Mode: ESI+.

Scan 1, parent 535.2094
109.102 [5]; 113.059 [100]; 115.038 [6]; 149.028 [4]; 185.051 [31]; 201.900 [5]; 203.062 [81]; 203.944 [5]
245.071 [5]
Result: No annotation. Eluted at 12.8 min.

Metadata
Source: Sorghum bicolor
Instrument: Orbitrap Fusion
Material: root
Method: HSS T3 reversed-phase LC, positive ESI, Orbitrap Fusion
Strain: accession PI29
Study: Sorghum Root Metabolomics
Repository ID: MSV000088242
